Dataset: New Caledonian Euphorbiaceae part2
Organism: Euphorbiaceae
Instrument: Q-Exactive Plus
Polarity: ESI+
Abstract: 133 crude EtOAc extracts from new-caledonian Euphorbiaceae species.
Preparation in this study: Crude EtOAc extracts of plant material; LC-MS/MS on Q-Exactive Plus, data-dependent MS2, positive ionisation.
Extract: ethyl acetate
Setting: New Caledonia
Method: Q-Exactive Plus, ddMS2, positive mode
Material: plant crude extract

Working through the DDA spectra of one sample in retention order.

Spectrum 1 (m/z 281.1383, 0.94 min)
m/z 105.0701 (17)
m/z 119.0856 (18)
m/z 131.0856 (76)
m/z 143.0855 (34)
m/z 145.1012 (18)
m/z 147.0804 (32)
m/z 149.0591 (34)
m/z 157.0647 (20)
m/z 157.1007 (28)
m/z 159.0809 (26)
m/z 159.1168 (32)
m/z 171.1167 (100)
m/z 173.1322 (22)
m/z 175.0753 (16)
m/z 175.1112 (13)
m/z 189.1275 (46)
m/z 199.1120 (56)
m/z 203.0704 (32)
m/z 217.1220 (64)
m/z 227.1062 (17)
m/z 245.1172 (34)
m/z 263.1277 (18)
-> Tentative: 2-(hydroxymethyl)-3-(3-oxo-5-propan-2-yl-4,5,6,7-tetrahydro-1H-2-benzofuran-4-yl)prop-2-enoic acid (C15H20O5, [M+H]+), CC(C)C1CCC2=C(C(=O)OC2)C1C=C(CO)C(=O)O, or a close isomer. Alternative with the same formula: Artemisitene (C=C1C(=O)OC2OC3(C)CCC4C(C)CCC1C24OO3).
Peak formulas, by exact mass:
  105.0701 C8H9+
  119.0856 C9H11+
  131.0856 C10H11+
  143.0855 C11H11+
  145.1012 C11H13+
  147.0804 C10H11O+
  149.0591 C9H9O2+
  157.1007 C12H13+
  159.0809 C11H11O+
  171.1167 C13H15+
  173.1322 C13H17+
  175.0753 C11H11O2+
  175.1112 C12H15O+
  189.1275 C13H17O+ (loss of C2H4O4)
  199.1120 C14H15O+ (loss of CH6O4)
  203.0704 C12H11O3+ (loss of C3H10O2)
  217.1220 C14H17O2+ (loss of CH2O2 + H2O)
  227.1062 C15H15O2+ (loss of 3 H2O)
  245.1172 C15H17O3+ (loss of 2 H2O)

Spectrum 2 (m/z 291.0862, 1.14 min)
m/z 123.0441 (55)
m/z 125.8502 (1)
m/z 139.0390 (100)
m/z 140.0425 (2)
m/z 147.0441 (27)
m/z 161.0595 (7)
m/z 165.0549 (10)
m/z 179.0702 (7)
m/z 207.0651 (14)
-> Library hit: epicatechin; C15H14O6; [M+H]+; Oc1cc(O)c2c(c1)OC(c1ccc(O)c(O)c1)C(O)C2. Alternative with the same formula: 3`,4,4`,5,7-Pentahydroxyflavan (Oc1cc(O)c2c(c1)OC(c1ccc(O)c(O)c1)CC2O). Belongs to Phenylpropanoids and polyketides > Flavonoids.
Peak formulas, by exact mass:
  123.0441 C7H7O2+
  139.0390 C7H7O3+
  147.0441 C9H7O2+
  161.0595 C10H9O2+
  165.0549 C9H9O3+
  179.0702 C10H11O3+
  207.0651 C11H11O4+ (loss of C4H4O2)

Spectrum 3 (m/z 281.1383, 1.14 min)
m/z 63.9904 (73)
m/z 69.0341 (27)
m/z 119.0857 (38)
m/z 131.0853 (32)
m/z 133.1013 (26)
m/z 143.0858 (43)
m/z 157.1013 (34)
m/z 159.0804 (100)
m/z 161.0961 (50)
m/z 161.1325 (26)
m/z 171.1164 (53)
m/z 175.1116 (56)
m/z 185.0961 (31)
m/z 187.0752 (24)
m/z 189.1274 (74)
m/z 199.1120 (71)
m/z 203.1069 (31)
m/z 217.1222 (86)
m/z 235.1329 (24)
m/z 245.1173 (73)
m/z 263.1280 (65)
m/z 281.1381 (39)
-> C15H20O5, [M+H]+: Artemisitene or an isomer (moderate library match). C=C1C(=O)OC2OC3(C)CCC4C(C)CCC1C24OO3 Alternative with the same formula: CC1C(=O)OC2C1CCC1(C)C(=O)C(=O)C(O)C(C)C21. Belongs to Prenol lipids.
Peak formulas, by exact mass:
  119.0857 C9H11+
  131.0853 C10H11+
  143.0858 C11H11+
  157.1013 C12H13+
  159.0804 C11H11O+
  161.0961 C11H13O+
  171.1164 C13H15+
  175.1116 C12H15O+
  185.0961 C13H13O+ (loss of C2H8O4)
  187.0752 C12H11O2+ (loss of C3H10O3)
  189.1274 C13H17O+ (loss of C2H4O4)
  199.1120 C14H15O+ (loss of CH6O4)
  203.1069 C13H15O2+ (loss of C2H6O3)
  217.1222 C14H17O2+ (loss of CH2O2 + H2O)
  245.1173 C15H17O3+ (loss of 2 H2O)
  263.1280 C15H19O4+ (loss of H2O)
  281.1381 precursor

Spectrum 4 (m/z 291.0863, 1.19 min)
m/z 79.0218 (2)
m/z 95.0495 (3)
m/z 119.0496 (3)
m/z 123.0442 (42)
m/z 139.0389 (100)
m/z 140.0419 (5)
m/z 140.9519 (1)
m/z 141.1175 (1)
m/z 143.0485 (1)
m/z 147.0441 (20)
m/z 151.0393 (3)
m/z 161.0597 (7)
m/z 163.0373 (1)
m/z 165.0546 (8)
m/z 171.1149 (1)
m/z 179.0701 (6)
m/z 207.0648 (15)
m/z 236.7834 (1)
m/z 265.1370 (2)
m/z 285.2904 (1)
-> [M+H]+ of epicatechin (C15H14O6); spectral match. O1c2cc(O)cc(O)c2CC(O)C1c1ccc(O)c(O)c1 The spectrum does not separate it from 3`,4,4`,5,7-Pentahydroxyflavan (Oc1cc(O)c2c(c1)OC(c1ccc(O)c(O)c1)CC2O). Compound class: Flavonoids.
Peak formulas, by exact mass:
  95.0495 C6H7O+
  119.0496 C8H7O+
  123.0442 C7H7O2+
  139.0389 C7H7O3+
  143.0485 C10H7O+
  147.0441 C9H7O2+
  151.0393 C8H7O3+
  161.0597 C10H9O2+
  165.0546 C9H9O3+
  179.0701 C10H11O3+
  207.0648 C11H11O4+ (loss of C4H4O2)

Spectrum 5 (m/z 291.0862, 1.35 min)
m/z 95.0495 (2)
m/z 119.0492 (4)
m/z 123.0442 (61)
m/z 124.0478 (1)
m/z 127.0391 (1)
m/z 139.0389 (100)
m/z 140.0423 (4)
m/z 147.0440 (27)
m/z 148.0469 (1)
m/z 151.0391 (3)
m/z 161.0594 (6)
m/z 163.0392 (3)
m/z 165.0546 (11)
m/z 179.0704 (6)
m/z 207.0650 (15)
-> C15H14O6, seen as [M+H]+. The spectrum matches epicatechin, Oc1cc(O)c2c(c1)OC(c1ccc(O)c(O)c1)C(O)C2 (MSI level 2). Could also be 3`,4,4`,5,7-Pentahydroxyflavan (Oc1cc(O)c2c(c1)OC(c1ccc(O)c(O)c1)CC2O).
Peak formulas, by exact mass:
  95.0495 C6H7O+
  119.0492 C8H7O+
  123.0442 C7H7O2+
  127.0391 C6H7O3+
  139.0389 C7H7O3+
  147.0440 C9H7O2+
  151.0391 C8H7O3+
  161.0594 C10H9O2+
  163.0392 C9H7O3+
  165.0546 C9H9O3+
  179.0704 C10H11O3+
  207.0650 C11H11O4+ (loss of C4H4O2)

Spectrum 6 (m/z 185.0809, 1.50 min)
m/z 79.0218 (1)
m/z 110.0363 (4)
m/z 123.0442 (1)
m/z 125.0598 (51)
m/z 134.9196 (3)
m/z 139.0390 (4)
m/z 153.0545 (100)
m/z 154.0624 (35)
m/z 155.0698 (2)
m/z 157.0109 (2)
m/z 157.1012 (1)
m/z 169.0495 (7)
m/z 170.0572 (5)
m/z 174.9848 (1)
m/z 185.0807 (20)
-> C9H12O4, seen as [M+H]+. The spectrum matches 3,4,5-Trimethoxyphenol, COc1cc(O)cc(OC)c1OC (MSI level 2). Stereochemistry is not determined. (Phenols).
Peak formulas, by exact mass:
  123.0442 C7H7O2+ (loss of C2H6O2)
  125.0598 C7H9O2+ (loss of C2H4O2)
  139.0390 C7H7O3+ (loss of C2H6O)
  153.0545 C8H9O3+ (loss of CH4O)
  154.0624 C8H10O3+•
  155.0698 C8H11O3+ (loss of CH2O)
  185.0807 precursor

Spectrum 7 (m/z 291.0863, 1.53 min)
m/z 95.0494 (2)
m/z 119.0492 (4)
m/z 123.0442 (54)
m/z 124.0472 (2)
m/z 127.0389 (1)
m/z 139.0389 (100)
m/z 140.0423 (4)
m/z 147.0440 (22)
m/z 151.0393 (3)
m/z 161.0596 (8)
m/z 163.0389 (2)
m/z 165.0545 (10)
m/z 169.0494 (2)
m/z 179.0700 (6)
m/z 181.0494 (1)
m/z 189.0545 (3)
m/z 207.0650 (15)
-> Neutral formula C15H14O6 ([M+H]+); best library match epicatechin, SMILES Oc1cc(O)c2c(c1)OC(c1ccc(O)c(O)c1)C(O)C2. Ambiguous: 3`,4,4`,5,7-Pentahydroxyflavan (Oc1cc(O)c2c(c1)OC(c1ccc(O)c(O)c1)CC2O) fits too. Compound class: Phenylpropanoids and polyketides / Flavonoids.
Peak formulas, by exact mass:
  95.0494 C6H7O+
  119.0492 C8H7O+
  123.0442 C7H7O2+
  127.0389 C6H7O3+
  139.0389 C7H7O3+
  147.0440 C9H7O2+
  151.0393 C8H7O3+
  161.0596 C10H9O2+
  163.0389 C9H7O3+
  165.0545 C9H9O3+
  169.0494 C8H9O4+
  179.0700 C10H11O3+
  181.0494 C9H9O4+
  189.0545 C11H9O3+
  207.0650 C11H11O4+ (loss of C4H4O2)

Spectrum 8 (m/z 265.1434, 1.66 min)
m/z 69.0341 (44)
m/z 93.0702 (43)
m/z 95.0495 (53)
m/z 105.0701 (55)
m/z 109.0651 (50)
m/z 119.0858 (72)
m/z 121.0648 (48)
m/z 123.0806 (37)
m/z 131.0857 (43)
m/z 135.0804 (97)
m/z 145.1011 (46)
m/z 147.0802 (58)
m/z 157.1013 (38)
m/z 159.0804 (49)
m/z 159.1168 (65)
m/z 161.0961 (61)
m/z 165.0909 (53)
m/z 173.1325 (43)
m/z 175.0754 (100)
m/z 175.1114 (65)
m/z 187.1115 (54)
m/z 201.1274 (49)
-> Formula C15H20O4 ([M+H]+), rings plus double bonds: 6. No structure assigned.
Peak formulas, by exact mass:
  69.0341 C4H5O+
  93.0702 C7H9+
  95.0495 C6H7O+
  105.0701 C8H9+
  109.0651 C7H9O+
  119.0858 C9H11+
  121.0648 C8H9O+
  123.0806 C8H11O+
  131.0857 C10H11+
  135.0804 C9H11O+
  145.1011 C11H13+
  147.0802 C10H11O+
  157.1013 C12H13+
  159.0804 C11H11O+
  159.1168 C12H15+
  161.0961 C11H13O+
  165.0909 C10H13O2+
  173.1325 C13H17+ (loss of C2H4O4)
  175.0754 C11H11O2+ (loss of C4H10O2)
  175.1114 C12H15O+ (loss of C3H6O3)
  187.1115 C13H15O+ (loss of C2H6O3)
  201.1274 C14H17O+ (loss of CH2O2 + H2O)

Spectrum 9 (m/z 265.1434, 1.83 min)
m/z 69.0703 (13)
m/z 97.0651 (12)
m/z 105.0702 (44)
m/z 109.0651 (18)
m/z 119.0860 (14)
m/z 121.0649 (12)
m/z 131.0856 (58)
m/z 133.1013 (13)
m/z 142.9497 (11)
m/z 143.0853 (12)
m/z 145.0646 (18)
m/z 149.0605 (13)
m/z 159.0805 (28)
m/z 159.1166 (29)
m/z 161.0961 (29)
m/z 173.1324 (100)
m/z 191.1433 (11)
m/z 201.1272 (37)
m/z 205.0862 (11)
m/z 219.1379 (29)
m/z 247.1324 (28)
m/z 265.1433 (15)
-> Tentative: 3-methylidene-4-[(E)-3-methyl-4-(4-methyl-5-oxooxolan-2-yl)but-2-enyl]oxolan-2-one (C15H20O4, [M+H]+), C=C1C(=O)OCC1CC=C(C)CC1CC(C)C(=O)O1, or a close isomer.
Peak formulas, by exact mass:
  69.0703 C5H9+
  105.0702 C8H9+
  119.0860 C9H11+
  131.0856 C10H11+
  143.0853 C11H11+
  145.0646 C10H9O+
  149.0605 C9H9O2+
  159.0805 C11H11O+
  159.1166 C12H15+
  173.1324 C13H17+ (loss of C2H4O4)
  201.1272 C14H17O+ (loss of CH2O2 + H2O)
  219.1379 C14H19O2+ (loss of CH2O2)
  247.1324 C15H19O3+ (loss of H2O)
  265.1433 precursor

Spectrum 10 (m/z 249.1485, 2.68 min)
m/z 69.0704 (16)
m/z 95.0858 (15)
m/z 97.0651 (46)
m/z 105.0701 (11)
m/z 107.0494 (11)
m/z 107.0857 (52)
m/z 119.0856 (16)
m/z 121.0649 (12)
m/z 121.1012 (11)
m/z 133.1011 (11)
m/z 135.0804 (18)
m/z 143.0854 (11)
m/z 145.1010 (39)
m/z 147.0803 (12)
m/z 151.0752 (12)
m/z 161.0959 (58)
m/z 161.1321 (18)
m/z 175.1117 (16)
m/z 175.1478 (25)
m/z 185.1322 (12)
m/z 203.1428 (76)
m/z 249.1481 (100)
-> C15H20O3, [M+H]+: Eremofortin B or an isomer (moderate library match). C12(C)CC(=C(C)C)C(=O)C=C1C1OC1C(O)C2C The spectrum does not separate it from C=C(C)C1CC2(C)C(=CC1=O)C1OC1C(O)C2C.
Peak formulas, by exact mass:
  69.0704 C5H9+
  95.0858 C7H11+
  105.0701 C8H9+
  107.0857 C8H11+
  119.0856 C9H11+
  121.0649 C8H9O+
  135.0804 C9H11O+
  143.0854 C11H11+
  145.1010 C11H13+
  147.0803 C10H11O+
  151.0752 C9H11O2+ (loss of C6H10O)
  161.0959 C11H13O+ (loss of C4H8O2)
  161.1321 C12H17+ (loss of C3H4O3)
  175.1117 C12H15O+ (loss of C3H6O2)
  175.1478 C13H19+ (loss of C2H2O3)
  185.1322 C14H17+ (loss of CH2O2 + H2O)
  203.1428 C14H19O+ (loss of CH2O2)
  249.1481 precursor

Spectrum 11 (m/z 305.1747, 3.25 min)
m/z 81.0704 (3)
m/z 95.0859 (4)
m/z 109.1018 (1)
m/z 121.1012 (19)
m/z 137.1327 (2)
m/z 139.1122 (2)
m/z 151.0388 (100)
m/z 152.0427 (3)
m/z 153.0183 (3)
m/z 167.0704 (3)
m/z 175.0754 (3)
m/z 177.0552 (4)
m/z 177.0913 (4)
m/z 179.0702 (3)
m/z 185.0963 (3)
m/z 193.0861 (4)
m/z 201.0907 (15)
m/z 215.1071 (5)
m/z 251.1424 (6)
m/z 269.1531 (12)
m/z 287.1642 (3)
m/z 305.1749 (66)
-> [M+H]+ of C18H24O4. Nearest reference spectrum 2,6-dihydroxy-7-methoxy-1,1,4a-trimethyl-3,4,10,10a-tetrahydro-2H-phenanthren-9-one, COc1cc2c(cc1O)C1(C)CCC(O)C(C)(C)C1CC2=O; the fit is partial, so an isomer is as likely.
Peak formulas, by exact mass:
  95.0859 C7H11+
  139.1122 C9H15O+
  151.0388 C8H7O3+
  167.0704 C9H11O3+
  175.0754 C11H11O2+
  177.0913 C11H13O2+
  201.0907 C13H13O2+
  215.1071 C14H15O2+ (loss of C4H10O2)
  269.1531 C18H21O2+ (loss of 2 H2O)
  287.1642 C18H23O3+ (loss of H2O)
  305.1749 precursor

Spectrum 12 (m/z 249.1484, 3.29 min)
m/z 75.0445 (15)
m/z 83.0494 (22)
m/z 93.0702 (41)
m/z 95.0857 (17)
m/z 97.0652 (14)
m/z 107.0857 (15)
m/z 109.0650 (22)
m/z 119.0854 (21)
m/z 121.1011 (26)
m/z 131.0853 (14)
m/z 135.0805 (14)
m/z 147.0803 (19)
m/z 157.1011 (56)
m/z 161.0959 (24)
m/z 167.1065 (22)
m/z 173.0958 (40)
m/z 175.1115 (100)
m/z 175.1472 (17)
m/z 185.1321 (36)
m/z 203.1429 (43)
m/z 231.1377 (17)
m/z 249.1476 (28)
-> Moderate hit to Rupestonic acid, C=C(C(=O)O)C1CCC(C)C2CC(=O)C(C)=C2C1; C15H20O3 as [M+H]+. The formula is firmer than the structure. Ambiguous: Damsin (C=C1C(=O)OC2C1CCC(C)C1CCC(=O)C12C) fits too.
Peak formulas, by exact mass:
  83.0494 C5H7O+
  93.0702 C7H9+
  95.0857 C7H11+
  97.0652 C6H9O+
  107.0857 C8H11+
  109.0650 C7H9O+
  119.0854 C9H11+
  131.0853 C10H11+
  135.0805 C9H11O+
  147.0803 C10H11O+
  157.1011 C12H13+ (loss of C3H8O3)
  161.0959 C11H13O+ (loss of C4H8O2)
  173.0958 C12H13O+ (loss of C3H8O2)
  175.1115 C12H15O+ (loss of C3H6O2)
  185.1321 C14H17+ (loss of CH2O2 + H2O)
  203.1429 C14H19O+ (loss of CH2O2)
  231.1377 C15H19O2+ (loss of H2O)
  249.1476 precursor

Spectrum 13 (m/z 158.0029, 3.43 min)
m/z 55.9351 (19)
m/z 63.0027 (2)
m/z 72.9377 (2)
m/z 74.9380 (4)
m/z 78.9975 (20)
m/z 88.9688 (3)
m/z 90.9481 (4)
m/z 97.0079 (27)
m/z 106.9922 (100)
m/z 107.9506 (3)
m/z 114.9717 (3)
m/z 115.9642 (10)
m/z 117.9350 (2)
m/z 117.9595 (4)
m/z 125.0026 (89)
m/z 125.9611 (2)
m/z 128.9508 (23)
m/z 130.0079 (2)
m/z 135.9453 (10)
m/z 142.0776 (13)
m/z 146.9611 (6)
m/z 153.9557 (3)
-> Unknown.

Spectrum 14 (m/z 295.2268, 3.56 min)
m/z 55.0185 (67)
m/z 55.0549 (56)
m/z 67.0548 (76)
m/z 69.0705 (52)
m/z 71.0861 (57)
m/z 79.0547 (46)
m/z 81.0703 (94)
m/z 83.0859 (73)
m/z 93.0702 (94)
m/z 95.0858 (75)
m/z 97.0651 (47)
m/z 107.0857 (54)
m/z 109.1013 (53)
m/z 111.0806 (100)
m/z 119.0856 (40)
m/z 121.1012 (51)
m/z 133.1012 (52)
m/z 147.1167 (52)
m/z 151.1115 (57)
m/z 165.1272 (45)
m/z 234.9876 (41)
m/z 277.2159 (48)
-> Ion C18H31O3+; neutral C18H30O3, RDBE 4; structure open.
Peak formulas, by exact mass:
  55.0185 C3H3O+
  55.0549 C4H7+
  67.0548 C5H7+
  69.0705 C5H9+
  71.0861 C5H11+
  79.0547 C6H7+
  81.0703 C6H9+
  83.0859 C6H11+
  93.0702 C7H9+
  95.0858 C7H11+
  97.0651 C6H9O+
  107.0857 C8H11+
  109.1013 C8H13+
  111.0806 C7H11O+
  119.0856 C9H11+
  147.1167 C11H15+
  151.1115 C10H15O+
  165.1272 C11H17O+
  277.2159 C18H29O2+ (loss of H2O)

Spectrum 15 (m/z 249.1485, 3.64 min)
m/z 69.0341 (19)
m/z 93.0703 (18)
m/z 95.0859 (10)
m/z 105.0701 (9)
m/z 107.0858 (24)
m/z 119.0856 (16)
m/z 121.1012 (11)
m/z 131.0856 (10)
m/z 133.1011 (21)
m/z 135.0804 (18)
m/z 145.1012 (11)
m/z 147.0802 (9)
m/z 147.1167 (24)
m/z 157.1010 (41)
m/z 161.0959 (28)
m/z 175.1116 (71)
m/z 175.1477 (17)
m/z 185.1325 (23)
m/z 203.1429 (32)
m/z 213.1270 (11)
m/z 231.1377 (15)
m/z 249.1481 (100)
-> Level 3: C15H20O3 | [M+H]+ | Rupestonic acid or isomer | C=C(C(=O)O)C1CCC(C)C2CC(=O)C(C)=C2C1. (Lipids and lipid-like molecules / Prenol lipids).
Peak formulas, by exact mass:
  69.0341 C4H5O+
  93.0703 C7H9+
  95.0859 C7H11+
  105.0701 C8H9+
  107.0858 C8H11+
  119.0856 C9H11+
  131.0856 C10H11+
  135.0804 C9H11O+
  145.1012 C11H13+
  147.0802 C10H11O+
  147.1167 C11H15+
  157.1010 C12H13+ (loss of C3H8O3)
  161.0959 C11H13O+ (loss of C4H8O2)
  175.1116 C12H15O+ (loss of C3H6O2)
  175.1477 C13H19+ (loss of C2H2O3)
  185.1325 C14H17+ (loss of CH2O2 + H2O)
  203.1429 C14H19O+ (loss of CH2O2)
  213.1270 C15H17O+ (loss of 2 H2O)
  231.1377 C15H19O2+ (loss of H2O)
  249.1481 precursor

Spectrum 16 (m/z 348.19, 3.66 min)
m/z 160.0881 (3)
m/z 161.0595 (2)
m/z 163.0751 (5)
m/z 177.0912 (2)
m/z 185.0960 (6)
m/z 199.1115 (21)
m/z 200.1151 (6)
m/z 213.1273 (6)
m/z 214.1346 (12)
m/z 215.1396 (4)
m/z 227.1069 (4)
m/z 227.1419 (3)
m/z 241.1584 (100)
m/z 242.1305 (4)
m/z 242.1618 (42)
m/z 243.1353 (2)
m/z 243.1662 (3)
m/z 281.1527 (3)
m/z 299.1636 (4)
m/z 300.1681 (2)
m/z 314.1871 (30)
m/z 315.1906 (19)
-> No confident match or formula.

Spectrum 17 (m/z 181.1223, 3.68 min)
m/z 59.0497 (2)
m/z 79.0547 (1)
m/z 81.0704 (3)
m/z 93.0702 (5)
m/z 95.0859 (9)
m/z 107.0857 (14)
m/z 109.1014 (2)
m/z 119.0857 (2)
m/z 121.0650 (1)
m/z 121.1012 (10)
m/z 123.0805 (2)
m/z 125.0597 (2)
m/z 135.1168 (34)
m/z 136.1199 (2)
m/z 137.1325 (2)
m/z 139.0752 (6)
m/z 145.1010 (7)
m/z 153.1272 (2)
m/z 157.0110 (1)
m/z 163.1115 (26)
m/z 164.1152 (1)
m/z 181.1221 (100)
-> [M+H]+, C11H16O2, CC1(C)CCCC2(C)OC(=O)C=C12, Dihydroactinidiolide [level 2]. Class: Organoheterocyclic compounds / Benzofurans.
Peak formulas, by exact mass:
  59.0497 C3H7O+
  79.0547 C6H7+
  81.0704 C6H9+
  93.0702 C7H9+ (loss of C4H8O2)
  95.0859 C7H11+ (loss of C4H6O2)
  107.0857 C8H11+ (loss of C3H6O2)
  109.1014 C8H13+ (loss of C3H4O2)
  119.0857 C9H11+ (loss of C2H6O2)
  121.0650 C8H9O+ (loss of C3H8O)
  123.0805 C8H11O+ (loss of C3H6O)
  125.0597 C7H9O2+ (loss of C4H8)
  135.1168 C10H15+ (loss of CH2O2)
  137.1325 C10H17+ (loss of CO2)
  139.0752 C8H11O2+ (loss of C3H6)
  145.1010 C11H13+ (loss of 2 H2O)
  153.1272 C10H17O+ (loss of CO)
  163.1115 C11H15O+ (loss of H2O)
  181.1221 precursor

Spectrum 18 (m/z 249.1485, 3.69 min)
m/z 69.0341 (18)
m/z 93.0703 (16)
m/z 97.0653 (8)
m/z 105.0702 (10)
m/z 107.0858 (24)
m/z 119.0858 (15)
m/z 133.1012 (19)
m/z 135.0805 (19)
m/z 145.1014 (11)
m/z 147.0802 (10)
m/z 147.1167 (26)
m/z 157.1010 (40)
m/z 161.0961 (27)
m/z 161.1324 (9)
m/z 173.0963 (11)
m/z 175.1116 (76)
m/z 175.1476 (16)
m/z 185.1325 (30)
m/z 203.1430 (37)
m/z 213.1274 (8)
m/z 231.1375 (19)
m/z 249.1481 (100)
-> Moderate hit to Rupestonic acid, C1CC(C(=C)C(=O)O)CC2=C(C)C(=O)CC2C1C; C15H20O3 as [M+H]+. The formula is firmer than the structure.
Peak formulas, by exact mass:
  69.0341 C4H5O+
  93.0703 C7H9+
  97.0653 C6H9O+
  105.0702 C8H9+
  107.0858 C8H11+
  119.0858 C9H11+
  135.0805 C9H11O+
  145.1014 C11H13+
  147.0802 C10H11O+
  147.1167 C11H15+
  157.1010 C12H13+ (loss of C3H8O3)
  161.0961 C11H13O+ (loss of C4H8O2)
  161.1324 C12H17+ (loss of C3H4O3)
  173.0963 C12H13O+ (loss of C3H8O2)
  175.1116 C12H15O+ (loss of C3H6O2)
  175.1476 C13H19+ (loss of C2H2O3)
  185.1325 C14H17+ (loss of CH2O2 + H2O)
  203.1430 C14H19O+ (loss of CH2O2)
  213.1274 C15H17O+ (loss of 2 H2O)
  231.1375 C15H19O2+ (loss of H2O)
  249.1481 precursor

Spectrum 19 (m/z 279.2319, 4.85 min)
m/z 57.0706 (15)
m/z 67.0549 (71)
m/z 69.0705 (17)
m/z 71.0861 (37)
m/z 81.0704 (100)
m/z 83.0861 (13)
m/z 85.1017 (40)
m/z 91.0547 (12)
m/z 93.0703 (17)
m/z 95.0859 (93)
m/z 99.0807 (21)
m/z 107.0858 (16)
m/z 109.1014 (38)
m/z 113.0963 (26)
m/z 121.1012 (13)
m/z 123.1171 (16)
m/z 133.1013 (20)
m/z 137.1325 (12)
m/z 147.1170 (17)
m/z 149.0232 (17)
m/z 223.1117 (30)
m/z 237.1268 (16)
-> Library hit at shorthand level: FA 18:2;O | C18H32O3 | [M+H-H2O]+.
Peak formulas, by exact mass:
  57.0706 C4H9+
  67.0549 C5H7+
  69.0705 C5H9+
  71.0861 C5H11+
  81.0704 C6H9+
  83.0861 C6H11+
  85.1017 C6H13+
  91.0547 C7H7+
  93.0703 C7H9+
  95.0859 C7H11+
  99.0807 C6H11O+
  107.0858 C8H11+
  109.1014 C8H13+
  113.0963 C7H13O+
  123.1171 C9H15+
  137.1325 C10H17+
  147.1170 C11H15+

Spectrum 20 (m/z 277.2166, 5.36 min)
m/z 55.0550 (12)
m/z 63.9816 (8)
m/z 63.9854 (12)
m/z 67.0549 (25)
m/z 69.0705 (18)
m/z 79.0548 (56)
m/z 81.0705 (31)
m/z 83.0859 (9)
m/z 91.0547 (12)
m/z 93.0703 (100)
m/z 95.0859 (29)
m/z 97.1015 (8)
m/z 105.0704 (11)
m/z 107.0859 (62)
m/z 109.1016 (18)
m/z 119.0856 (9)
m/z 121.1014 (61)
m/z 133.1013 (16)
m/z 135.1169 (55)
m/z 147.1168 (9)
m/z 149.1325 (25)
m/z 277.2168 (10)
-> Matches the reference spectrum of FA 18:3;O: C18H30O3, ion [M+H-H2O]+. Only the carbons, unsaturation and extra oxygens of the chain are known.
Peak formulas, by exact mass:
  55.0550 C4H7+
  67.0549 C5H7+
  69.0705 C5H9+
  79.0548 C6H7+
  81.0705 C6H9+
  83.0859 C6H11+
  91.0547 C7H7+
  93.0703 C7H9+
  95.0859 C7H11+
  97.1015 C7H13+
  105.0704 C8H9+
  107.0859 C8H11+
  109.1016 C8H13+
  119.0856 C9H11+
  135.1169 C10H15+
  147.1168 C11H15+
  149.1325 C11H17+
  277.2168 precursor
